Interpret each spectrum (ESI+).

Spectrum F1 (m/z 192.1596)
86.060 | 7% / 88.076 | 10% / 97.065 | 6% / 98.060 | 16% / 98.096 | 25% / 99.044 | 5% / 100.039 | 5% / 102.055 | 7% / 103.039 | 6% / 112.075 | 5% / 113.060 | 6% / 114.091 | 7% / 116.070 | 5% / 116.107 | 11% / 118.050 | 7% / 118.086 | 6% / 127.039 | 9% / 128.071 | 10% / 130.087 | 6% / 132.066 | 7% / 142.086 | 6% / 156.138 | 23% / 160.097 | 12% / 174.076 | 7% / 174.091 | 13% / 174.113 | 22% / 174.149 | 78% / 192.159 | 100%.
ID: Likely formula C9H21NO3 ([M+H]+, ion C9H22NO3+). RT 0.9 min.
Fragment ions: 192.159 = C9H22NO3+ precursor | 174.149 = C9H20NO2+ (loss of H2O) | 156.138 = C9H18NO+ (loss of 2 H2O) | 130.087 = C6H12NO2+ (loss of C3H10O) | 118.086 = C5H12NO2+ (loss of C4H10O) | 116.107 = C6H14NO+ (loss of C3H8O2) | 114.091 = C6H12NO+ (loss of C3H10O2) | 112.075 = C6H10NO+ (loss of C3H12O2) | 103.039 = C4H7O3+ (loss of C5H15N) | 102.055 = C4H8NO2+ (loss of C5H14O) | 99.044 = C5H7O2+ (loss of C4H15NO) | 98.096 = C6H12N+ (loss of C3H10O3) | 98.060 = C5H8NO+ (loss of C4H14O2) | 97.065 = C6H9O+ (loss of C3H13NO2) | 88.076 = C4H10NO+ | 86.060 = C4H8NO+
Ranked candidates for C9H21NO3 [M+H]+: 0.12 Triisopropanolamine, CC(O)CN(CC(C)O)CC(C)O | 0.88 other

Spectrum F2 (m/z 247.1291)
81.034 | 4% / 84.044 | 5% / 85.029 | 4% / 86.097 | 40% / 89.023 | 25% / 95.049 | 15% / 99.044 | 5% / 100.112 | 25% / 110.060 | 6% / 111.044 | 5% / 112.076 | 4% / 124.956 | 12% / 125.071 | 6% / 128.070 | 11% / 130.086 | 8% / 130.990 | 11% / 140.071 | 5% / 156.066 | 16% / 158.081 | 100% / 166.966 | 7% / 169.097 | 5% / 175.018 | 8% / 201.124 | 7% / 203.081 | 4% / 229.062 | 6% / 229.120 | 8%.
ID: Likely formula C10H18N2O5 ([M+H]+, ion C10H19N2O5+). Class: Carboxylic acids and derivatives. RT 0.9 min.
Fragment ions: 201.124 = C9H17N2O3+ (loss of CH2O2) | 169.097 = C8H13N2O2+ (loss of C2H6O3) | 158.081 = C7H12NO3+ (loss of C3H7NO2) | 156.066 = C7H10NO3+ (loss of C3H9NO2) | 140.071 = C7H10NO2+ | 130.086 = C6H12NO2+ | 128.070 = C6H10NO2+ | 125.071 = C6H9N2O+ | 112.076 = C6H10NO+ | 111.044 = C6H7O2+ | 110.060 = C6H8NO+ | 100.112 = C6H14N+ | 99.044 = C5H7O2+ | 95.049 = C6H7O+ | 89.023 = C3H5O3+ | 86.097 = C5H12N+ | 85.029 = C4H5O2+ | 84.044 = C4H6NO+ | 81.034 = C5H5O+

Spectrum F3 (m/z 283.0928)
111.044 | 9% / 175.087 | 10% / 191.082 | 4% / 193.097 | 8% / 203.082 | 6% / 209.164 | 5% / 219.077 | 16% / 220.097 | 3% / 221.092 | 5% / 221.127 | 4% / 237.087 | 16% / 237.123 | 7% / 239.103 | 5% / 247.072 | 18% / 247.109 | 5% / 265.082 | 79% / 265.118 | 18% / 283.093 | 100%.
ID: Likely formula C12H14N2O6 ([M+H]+, ion C12H15N2O6+). RT 0.9 min.
Fragment ions: 283.093 = C12H15N2O6+ precursor | 265.082 = C12H13N2O5+ (loss of H2O) | 247.072 = C12H11N2O4+ (loss of 2 H2O) | 239.103 = C11H15N2O4+ (loss of CO2) | 237.087 = C11H13N2O4+ (loss of CH2O2) | 221.092 = C11H13N2O3+ (loss of CH2O3) | 219.077 = C11H11N2O3+ (loss of CH2O2 + H2O) | 203.082 = C11H11N2O2+ (loss of CH4O4) | 193.097 = C10H13N2O2+ (loss of C2H2O4) | 191.082 = C10H11N2O2+ (loss of C2H4O4) | 175.087 = C10H11N2O+ | 111.044 = C6H7O2+

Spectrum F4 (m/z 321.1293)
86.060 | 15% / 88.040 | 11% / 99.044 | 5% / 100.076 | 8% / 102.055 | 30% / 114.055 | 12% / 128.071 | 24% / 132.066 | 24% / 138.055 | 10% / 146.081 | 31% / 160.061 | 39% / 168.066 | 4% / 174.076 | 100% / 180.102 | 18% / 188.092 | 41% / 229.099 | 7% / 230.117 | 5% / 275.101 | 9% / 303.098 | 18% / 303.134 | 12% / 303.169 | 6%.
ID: Likely formula C12H20N2O8 ([M+H]+, ion C12H21N2O8+). Class: Carboxylic acids and derivatives. RT 1.6 min.
Fragment ions: 188.092 = C8H14NO4+ | 180.102 = C10H14NO2+ | 174.076 = C7H12NO4+ | 168.066 = C8H10NO3+ | 160.061 = C6H10NO4+ | 146.081 = C6H12NO3+ | 138.055 = C7H8NO2+ | 132.066 = C5H10NO3+ | 128.071 = C6H10NO2+ | 114.055 = C5H8NO2+ | 102.055 = C4H8NO2+ | 100.076 = C5H10NO+ | 99.044 = C5H7O2+ | 88.040 = C3H6NO2+ | 86.060 = C4H8NO+
Ranked candidates for C12H20N2O8 [M+H]+: 0.15 COC(=O)CN(CCN(CC(=O)O)CC(=O)OC)CC(=O)O | 0.07 CC(C(=O)O)N(CCN(CC(=O)O)C(C)C(=O)O)CC(=O)O | 0.04 O=C(O)CCN(CCN(CCC(=O)O)CC(=O)O)CC(=O)O | 0.74 other

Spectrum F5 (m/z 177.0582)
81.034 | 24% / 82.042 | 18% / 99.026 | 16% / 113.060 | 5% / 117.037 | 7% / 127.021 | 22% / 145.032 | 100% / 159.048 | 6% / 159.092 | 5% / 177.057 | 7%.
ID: Composition C7H13O3S+; not identified further. RT 2.3 min.
Fragment ions: 177.057 = C7H13O3S+ precursor | 159.048 = C7H11O2S+ (loss of H2O) | 145.032 = C6H9O2S+ (loss of CH4O) | 127.021 = C6H7OS+ (loss of CH6O2) | 117.037 = C5H9OS+ (loss of C2H4O2) | 113.060 = C6H9O2+ (loss of CH4OS) | 99.026 = C5H7S+ (loss of C2H6O3) | 81.034 = C5H5O+ (loss of C2H8O2S)

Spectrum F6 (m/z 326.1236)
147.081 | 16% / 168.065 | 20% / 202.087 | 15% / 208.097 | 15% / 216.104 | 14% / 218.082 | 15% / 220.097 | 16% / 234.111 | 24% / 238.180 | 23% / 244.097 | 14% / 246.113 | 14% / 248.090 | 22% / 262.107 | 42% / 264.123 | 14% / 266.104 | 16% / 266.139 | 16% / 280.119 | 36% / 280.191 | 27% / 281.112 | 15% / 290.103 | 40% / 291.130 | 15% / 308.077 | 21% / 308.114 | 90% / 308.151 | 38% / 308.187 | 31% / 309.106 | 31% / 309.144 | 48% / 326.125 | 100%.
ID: Composition C15H20NO7+; not identified further. RT 2.8 min.
Fragment ions: 326.125 = C15H20NO7+ precursor | 308.114 = C15H18NO6+ (loss of H2O) | 290.103 = C15H16NO5+ (loss of 2 H2O) | 280.119 = C14H18NO5+ (loss of CH2O2) | 264.123 = C14H18NO4+ (loss of CH2O3) | 262.107 = C14H16NO4+ (loss of CH2O2 + H2O) | 246.113 = C14H16NO3+ (loss of CH4O4) | 244.097 = C14H14NO3+ (loss of CH6O4) | 220.097 = C12H14NO3+ | 218.082 = C12H12NO3+ | 208.097 = C11H14NO3+ | 202.087 = C12H12NO2+ | 168.065 = C8H10NO3+ | 147.081 = C10H11O+

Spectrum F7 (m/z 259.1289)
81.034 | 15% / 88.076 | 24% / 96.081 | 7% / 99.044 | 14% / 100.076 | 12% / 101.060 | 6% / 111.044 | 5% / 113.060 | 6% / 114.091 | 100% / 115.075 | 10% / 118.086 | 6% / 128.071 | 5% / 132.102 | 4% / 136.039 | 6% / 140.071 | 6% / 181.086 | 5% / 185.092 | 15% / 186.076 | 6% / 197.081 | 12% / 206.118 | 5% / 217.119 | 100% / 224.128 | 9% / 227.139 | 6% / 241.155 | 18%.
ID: Likely formula C11H18N2O5 ([M+H]+, ion C11H19N2O5+). RT 2.8 min.
Fragment ions: 217.119 = C9H17N2O4+ (loss of C2H2O) | 197.081 = C10H13O4+ (loss of CH6N2O) | 186.076 = C8H12NO4+ (loss of C3H7NO) | 185.092 = C8H13N2O3+ (loss of C3H6O2) | 181.086 = C10H13O3+ (loss of CH6N2O2) | 140.071 = C7H10NO2+ | 136.039 = C7H6NO2+ | 132.102 = C6H14NO2+ | 128.071 = C6H10NO2+ | 118.086 = C5H12NO2+ | 115.075 = C6H11O2+ | 114.091 = C6H12NO+ | 113.060 = C6H9O2+ | 111.044 = C6H7O2+ | 101.060 = C5H9O2+ | 100.076 = C5H10NO+ | 99.044 = C5H7O2+ | 96.081 = C6H10N+ | 88.076 = C4H10NO+ | 81.034 = C5H5O+

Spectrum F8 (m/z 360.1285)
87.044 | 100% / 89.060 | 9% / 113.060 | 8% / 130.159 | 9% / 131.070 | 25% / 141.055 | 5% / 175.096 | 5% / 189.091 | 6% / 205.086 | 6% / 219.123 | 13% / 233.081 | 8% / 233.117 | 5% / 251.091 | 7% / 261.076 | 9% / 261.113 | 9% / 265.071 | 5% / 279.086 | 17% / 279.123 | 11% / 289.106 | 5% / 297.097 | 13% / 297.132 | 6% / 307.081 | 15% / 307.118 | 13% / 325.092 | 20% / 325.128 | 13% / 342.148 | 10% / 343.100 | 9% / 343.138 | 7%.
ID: Likely formula C15H18O9 ([M+NH4]+, ion C15H22NO9+). RT 3.0 min.
Fragment ions: 325.092 = C15H17O8+ (loss of H2O + NH3) | 307.081 = C15H15O7+ (loss of 2 H2O + NH3) | 297.097 = C14H17O7+ (loss of CH5NO2) | 279.086 = C14H15O6+ (loss of CH7NO3) | 265.071 = C13H13O6+ (loss of C2H9NO3) | 261.076 = C14H13O5+ (loss of CH9NO4) | 251.091 = C13H15O5+ | 233.117 = C14H17O3+ | 233.081 = C13H13O4+ | 219.123 = C10H19O5+ | 205.086 = C12H13O3+ | 189.091 = C12H13O2+ | 175.096 = C8H15O4+ | 141.055 = C7H9O3+ | 131.070 = C6H11O3+ | 113.060 = C6H9O2+ | 89.060 = C4H9O2+ | 87.044 = C4H7O2+

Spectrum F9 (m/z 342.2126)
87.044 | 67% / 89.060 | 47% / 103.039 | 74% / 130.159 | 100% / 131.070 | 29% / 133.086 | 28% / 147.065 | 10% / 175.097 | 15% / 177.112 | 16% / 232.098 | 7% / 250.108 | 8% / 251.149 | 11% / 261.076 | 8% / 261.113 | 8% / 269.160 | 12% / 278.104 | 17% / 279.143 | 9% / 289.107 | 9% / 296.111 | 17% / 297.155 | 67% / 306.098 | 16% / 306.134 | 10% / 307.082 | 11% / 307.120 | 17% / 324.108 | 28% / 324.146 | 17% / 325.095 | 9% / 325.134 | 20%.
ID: Composition C14H32NO8+; not identified further. RT 3.0 min.
Fragment ions: 297.155 = C12H25O8+ (loss of C2H7N) | 279.143 = C12H23O7+ (loss of C2H9NO) | 269.160 = C11H25O7+ (loss of C3H7NO) | 251.149 = C11H23O6+ (loss of C3H9NO2) | 177.112 = C8H17O4+ | 175.097 = C8H15O4+ | 147.065 = C6H11O4+ | 133.086 = C6H13O3+ | 131.070 = C6H11O3+ | 103.039 = C4H7O3+ | 89.060 = C4H9O2+ | 87.044 = C4H7O2+

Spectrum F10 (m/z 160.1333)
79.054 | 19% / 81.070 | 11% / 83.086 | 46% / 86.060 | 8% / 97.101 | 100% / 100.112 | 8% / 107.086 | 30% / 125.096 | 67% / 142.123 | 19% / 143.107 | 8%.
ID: Composition C8H18NO2+; not identified further. RT 3.2 min.
Fragment ions: 143.107 = C8H15O2+ (loss of NH3) | 142.123 = C8H16NO+ (loss of H2O) | 125.096 = C8H13O+ (loss of H2O + NH3) | 107.086 = C8H11+ (loss of 2 H2O + NH3) | 100.112 = C6H14N+ (loss of C2H4O2) | 97.101 = C7H13+ (loss of CH5NO2) | 86.060 = C4H8NO+ (loss of C4H10O) | 83.086 = C6H11+ (loss of C2H7NO2) | 81.070 = C6H9+ (loss of C2H9NO2) | 79.054 = C6H7+ (loss of C2H11NO2)

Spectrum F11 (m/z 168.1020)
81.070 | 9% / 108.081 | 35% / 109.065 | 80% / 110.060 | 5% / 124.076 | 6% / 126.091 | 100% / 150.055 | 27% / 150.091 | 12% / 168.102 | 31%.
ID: Likely formula C9H13NO2 ([M+H]+, ion C9H14NO2+). RT 3.2 min.
Fragment ions: 168.102 = C9H14NO2+ precursor | 150.091 = C9H12NO+ (loss of H2O) | 126.091 = C7H12NO+ (loss of C2H2O) | 124.076 = C7H10NO+ (loss of C2H4O) | 110.060 = C6H8NO+ (loss of C3H6O) | 109.065 = C7H9O+ (loss of C2H5NO) | 108.081 = C7H10N+ (loss of C2H4O2) | 81.070 = C6H9+ (loss of C3H5NO2)

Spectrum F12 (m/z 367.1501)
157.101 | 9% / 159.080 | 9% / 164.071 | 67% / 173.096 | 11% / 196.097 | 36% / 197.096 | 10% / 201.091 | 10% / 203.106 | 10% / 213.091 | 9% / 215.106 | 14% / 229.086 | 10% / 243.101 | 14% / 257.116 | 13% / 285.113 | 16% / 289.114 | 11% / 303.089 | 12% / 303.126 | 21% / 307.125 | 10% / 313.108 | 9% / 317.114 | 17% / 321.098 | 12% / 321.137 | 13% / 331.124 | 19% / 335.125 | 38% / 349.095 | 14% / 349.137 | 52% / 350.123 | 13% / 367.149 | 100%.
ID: Composition C17H23N2O7+; not identified further. RT 3.3 min.
Fragment ions: 367.149 = C17H23N2O7+ precursor | 350.123 = C17H20NO7+ (loss of NH3) | 335.125 = C16H19N2O6+ (loss of CH4O) | 321.098 = C16H17O7+ (loss of CH6N2) | 317.114 = C16H17N2O5+ (loss of CH6O2) | 243.101 = C15H15O3+ | 229.086 = C14H13O3+ | 215.106 = C14H15O2+ | 213.091 = C14H13O2+ | 203.106 = C13H15O2+ | 201.091 = C13H13O2+ | 197.096 = C14H13O+ | 196.097 = C10H14NO3+ | 173.096 = C12H13O+ | 164.071 = C9H10NO2+ | 159.080 = C11H11O+ | 157.101 = C12H13+

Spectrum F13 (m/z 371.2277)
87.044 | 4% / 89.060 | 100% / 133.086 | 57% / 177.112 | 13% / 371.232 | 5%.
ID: Composition C16H35O9+; not identified further. RT 3.6 min.
Fragment ions: 371.232 = C16H35O9+ precursor | 177.112 = C8H17O4+ | 133.086 = C6H13O3+ | 89.060 = C4H9O2+ | 87.044 = C4H7O2+

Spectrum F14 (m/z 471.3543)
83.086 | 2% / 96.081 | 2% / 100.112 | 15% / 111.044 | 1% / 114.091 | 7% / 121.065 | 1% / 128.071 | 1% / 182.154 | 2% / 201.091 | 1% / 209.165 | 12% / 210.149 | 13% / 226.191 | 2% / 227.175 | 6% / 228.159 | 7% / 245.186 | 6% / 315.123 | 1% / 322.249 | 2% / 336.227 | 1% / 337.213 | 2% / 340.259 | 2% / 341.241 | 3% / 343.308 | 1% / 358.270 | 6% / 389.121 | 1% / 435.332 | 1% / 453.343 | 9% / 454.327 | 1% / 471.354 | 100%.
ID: Likely formula C24H46N4O5 ([M+H]+, ion C24H47N4O5+). Class: Fatty Acyls. RT 4.0 min.
Fragment ions: 471.354 = C24H47N4O5+ precursor | 454.327 = C24H44N3O5+ (loss of NH3) | 453.343 = C24H45N4O4+ (loss of H2O) | 358.270 = C18H36N3O4+ | 340.259 = C18H34N3O3+ | 322.249 = C18H32N3O2+ | 245.186 = C12H25N2O3+ | 228.159 = C12H22NO3+ | 227.175 = C12H23N2O2+ | 226.191 = C12H24N3O+ | 210.149 = C12H20NO2+ | 209.165 = C12H21N2O+ | 201.091 = C13H13O2+ | 182.154 = C11H20NO+ | 128.071 = C6H10NO2+ | 121.065 = C8H9O+ | 114.091 = C6H12NO+ | 111.044 = C6H7O2+ | 100.112 = C6H14N+ | 96.081 = C6H10N+ | 83.086 = C6H11+

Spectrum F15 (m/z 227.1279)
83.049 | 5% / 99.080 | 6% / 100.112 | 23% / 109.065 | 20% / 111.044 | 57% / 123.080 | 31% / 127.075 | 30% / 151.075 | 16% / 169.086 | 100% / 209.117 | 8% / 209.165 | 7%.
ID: Composition C12H19O4+; not identified further. RT 4.0 min.
Fragment ions: 209.117 = C12H17O3+ (loss of H2O) | 169.086 = C9H13O3+ (loss of C3H6O) | 151.075 = C9H11O2+ (loss of C3H8O2) | 127.075 = C7H11O2+ | 123.080 = C8H11O+ | 111.044 = C6H7O2+ | 109.065 = C7H9O+ | 99.080 = C6H11O+ | 83.049 = C5H7O+

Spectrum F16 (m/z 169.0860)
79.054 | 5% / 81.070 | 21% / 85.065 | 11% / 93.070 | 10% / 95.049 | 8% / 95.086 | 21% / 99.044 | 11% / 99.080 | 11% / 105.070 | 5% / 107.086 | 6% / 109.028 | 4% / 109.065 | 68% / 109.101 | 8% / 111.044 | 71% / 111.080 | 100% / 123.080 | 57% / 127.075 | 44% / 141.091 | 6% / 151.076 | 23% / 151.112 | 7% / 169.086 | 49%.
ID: Composition C9H13O3+; not identified further. Possibly an in-source product of F15. RT 4.0 min.
Fragment ions: 169.086 = C9H13O3+ precursor | 151.076 = C9H11O2+ (loss of H2O) | 141.091 = C8H13O2+ (loss of CO) | 127.075 = C7H11O2+ (loss of C2H2O) | 123.080 = C8H11O+ (loss of CH2O2) | 111.080 = C7H11O+ (loss of C2H2O2) | 111.044 = C6H7O2+ (loss of C3H6O) | 109.065 = C7H9O+ (loss of C2H4O2) | 109.028 = C6H5O2+ (loss of C3H8O) | 107.086 = C8H11+ (loss of CH2O3) | 105.070 = C8H9+ (loss of CH2O2 + H2O) | 99.080 = C6H11O+ (loss of C3H2O2) | 99.044 = C5H7O2+ (loss of C4H6O) | 95.086 = C7H11+ (loss of C2H2O3) | 95.049 = C6H7O+ (loss of C3H6O2) | 93.070 = C7H9+ (loss of C2H4O3) | 85.065 = C5H9O+ (loss of C4H4O2) | 81.070 = C6H9+ (loss of C3H4O3) | 79.054 = C6H7+ (loss of C3H6O3)

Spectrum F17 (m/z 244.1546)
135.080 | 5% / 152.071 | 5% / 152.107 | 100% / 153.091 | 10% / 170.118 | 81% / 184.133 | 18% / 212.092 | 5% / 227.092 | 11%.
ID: Composition C12H22NO4+; not identified further. RT 4.1 min.
Fragment ions: 184.133 = C10H18NO2+ (loss of C2H4O2) | 170.118 = C9H16NO2+ (loss of C3H6O2) | 153.091 = C9H13O2+ (loss of C3H9NO2) | 152.107 = C9H14NO+ (loss of C3H8O3) | 135.080 = C9H11O+

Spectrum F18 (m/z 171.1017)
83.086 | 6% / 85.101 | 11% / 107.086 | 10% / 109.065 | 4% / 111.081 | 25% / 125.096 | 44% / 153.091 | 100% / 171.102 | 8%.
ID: Likely formula C9H14O3 ([M+H]+, ion C9H15O3+). RT 4.1 min.
Fragment ions: 171.102 = C9H15O3+ precursor | 153.091 = C9H13O2+ (loss of H2O) | 125.096 = C8H13O+ (loss of CH2O2) | 111.081 = C7H11O+ (loss of C2H4O2) | 109.065 = C7H9O+ (loss of C2H6O2) | 107.086 = C8H11+ (loss of CH2O2 + H2O) | 85.101 = C6H13+ (loss of C3H2O3) | 83.086 = C6H11+ (loss of C3H4O3)

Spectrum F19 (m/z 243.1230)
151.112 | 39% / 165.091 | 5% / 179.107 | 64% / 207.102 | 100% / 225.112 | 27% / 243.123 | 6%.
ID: Likely formula C12H18O5 ([M+H]+, ion C12H19O5+). RT 4.2 min.
Fragment ions: 243.123 = C12H19O5+ precursor | 225.112 = C12H17O4+ (loss of H2O) | 207.102 = C12H15O3+ (loss of 2 H2O) | 179.107 = C11H15O2+ (loss of CH2O2 + H2O) | 165.091 = C10H13O2+ (loss of C2H6O3) | 151.112 = C10H15O+ (loss of C2H4O4)

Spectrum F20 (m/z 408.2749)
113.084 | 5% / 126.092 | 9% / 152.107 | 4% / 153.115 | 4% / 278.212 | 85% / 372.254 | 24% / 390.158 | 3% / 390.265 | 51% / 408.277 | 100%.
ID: Composition C23H38NO5+; not identified further. RT 4.4 min.
Fragment ions: 408.277 = C23H38NO5+ precursor | 390.265 = C23H36NO4+ (loss of H2O) | 372.254 = C23H34NO3+ (loss of 2 H2O) | 278.212 = C17H28NO2+ | 152.107 = C9H14NO+ | 126.092 = C7H12NO+

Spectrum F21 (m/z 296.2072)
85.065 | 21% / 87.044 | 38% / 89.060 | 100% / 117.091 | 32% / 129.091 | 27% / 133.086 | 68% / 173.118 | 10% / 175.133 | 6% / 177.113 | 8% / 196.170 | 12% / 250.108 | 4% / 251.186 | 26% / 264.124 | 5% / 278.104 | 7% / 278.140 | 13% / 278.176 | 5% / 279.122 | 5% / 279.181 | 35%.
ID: Likely formula C13H26O6 ([M+NH4]+, ion C13H30NO6+). RT 4.6 min.
Fragment ions: 279.181 = C13H27O6+ (loss of NH3) | 251.186 = C12H27O5+ (loss of CH3NO) | 196.170 = C12H22NO+ | 177.113 = C8H17O4+ | 175.133 = C9H19O3+ | 133.086 = C6H13O3+ | 129.091 = C7H13O2+ | 117.091 = C6H13O2+ | 89.060 = C4H9O2+ | 87.044 = C4H7O2+ | 85.065 = C5H9O+
Ranked candidates for C13H26O6 [M+NH4]+: 0.49 C=CCOCCOCCOCCOCCOCCO | 0.51 other

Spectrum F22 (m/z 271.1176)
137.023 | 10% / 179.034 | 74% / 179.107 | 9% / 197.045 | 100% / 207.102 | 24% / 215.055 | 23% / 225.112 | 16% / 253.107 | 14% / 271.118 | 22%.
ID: Composition C13H19O6+; not identified further. RT 4.7 min.
Fragment ions: 271.118 = C13H19O6+ precursor | 253.107 = C13H17O5+ (loss of H2O) | 225.112 = C12H17O4+ (loss of CH2O2) | 215.055 = C9H11O6+ (loss of C4H8) | 207.102 = C12H15O3+ (loss of CH2O2 + H2O) | 197.045 = C9H9O5+ (loss of C4H10O) | 179.107 = C11H15O2+ (loss of C2H4O4) | 137.023 = C7H5O3+

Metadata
Source given for the study: environmental samples
MS platform: Q Exactive
Study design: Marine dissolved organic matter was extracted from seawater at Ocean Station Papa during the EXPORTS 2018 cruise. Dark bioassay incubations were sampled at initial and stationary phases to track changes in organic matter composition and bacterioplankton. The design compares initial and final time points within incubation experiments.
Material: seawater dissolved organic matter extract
Setting: dark incubation experiment
Extract: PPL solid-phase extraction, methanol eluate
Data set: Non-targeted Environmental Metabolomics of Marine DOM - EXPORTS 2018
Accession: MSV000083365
